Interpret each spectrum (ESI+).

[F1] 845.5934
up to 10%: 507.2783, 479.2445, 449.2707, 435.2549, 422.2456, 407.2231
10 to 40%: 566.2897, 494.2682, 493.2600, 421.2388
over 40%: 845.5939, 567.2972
Not annotated. Retention 12.7 min.

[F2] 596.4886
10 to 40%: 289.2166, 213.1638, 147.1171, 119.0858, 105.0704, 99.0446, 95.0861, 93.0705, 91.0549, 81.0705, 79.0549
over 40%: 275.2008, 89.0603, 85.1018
Ion C35H66NO6+, likely [M+NH4]+ of C35H62O6; structure open. Estimated probability 0.78. Retention 12.6 min.
Assigned peaks: 79.0549 = C6H7+ | 81.0705 = C6H9+ | 85.1018 = C6H13+ | 91.0549 = C7H7+ | 93.0705 = C7H9+ | 95.0861 = C7H11+ | 99.0446 = C5H7O2+ | 105.0704 = C8H9+ | 119.0858 = C9H11+ | 147.1171 = C11H15+ | 213.1638 = C16H21+ | 275.2008 = C18H27O2+ | 289.2166 = C19H29O2+

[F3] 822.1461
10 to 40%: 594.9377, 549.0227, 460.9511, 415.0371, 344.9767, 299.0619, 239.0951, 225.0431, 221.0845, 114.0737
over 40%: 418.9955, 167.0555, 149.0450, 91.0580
Unassigned. Retention 12.4 min.

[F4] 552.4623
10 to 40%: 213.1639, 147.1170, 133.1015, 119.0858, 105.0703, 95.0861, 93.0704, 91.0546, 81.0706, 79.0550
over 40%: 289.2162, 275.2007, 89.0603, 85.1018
Best ion formula, uncertain: C33H62NO5+. Estimated probability 0.77. Retention 12.8 min.
Assigned peaks: 79.0550 = C6H7+ | 81.0706 = C6H9+ | 85.1018 = C6H13+ | 91.0546 = C7H7+ | 93.0704 = C7H9+ | 95.0861 = C7H11+ | 105.0703 = C8H9+ | 119.0858 = C9H11+ | 133.1015 = C10H13+ | 147.1170 = C11H15+ | 213.1639 = C16H21+ | 275.2007 = C18H27O2+ | 289.2162 = C19H29O2+

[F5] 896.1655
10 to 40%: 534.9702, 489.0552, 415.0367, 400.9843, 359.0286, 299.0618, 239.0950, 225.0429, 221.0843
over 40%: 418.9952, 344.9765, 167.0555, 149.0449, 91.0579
Unknown. Retention 12.7 min.

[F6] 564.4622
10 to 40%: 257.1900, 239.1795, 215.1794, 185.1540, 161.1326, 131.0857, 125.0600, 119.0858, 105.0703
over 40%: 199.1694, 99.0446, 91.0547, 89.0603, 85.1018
Formula only (level 4): C34H58O5, [M+NH4]+. Retention 12.5 min.
Assigned peaks: 85.1018 = C6H13+ | 91.0547 = C7H7+ | 99.0446 = C5H7O2+ | 105.0703 = C8H9+ | 119.0858 = C9H11+ | 125.0600 = C7H9O2+ | 131.0857 = C10H11+ | 161.1326 = C12H17+ | 185.1540 = C11H21O2+ | 199.1694 = C12H23O2+ | 215.1794 = C16H23+ | 239.1795 = C18H23+ | 257.1900 = C18H25O+

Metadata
Source given for the study: environmental samples
Instrument: Q Exactive
Preparation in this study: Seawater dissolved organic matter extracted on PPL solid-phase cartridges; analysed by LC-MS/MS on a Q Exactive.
Run details: setting: coastal survey (SMART); material: seawater dissolved organic matter (PPL extract); extract: PPL solid phase extraction
Title: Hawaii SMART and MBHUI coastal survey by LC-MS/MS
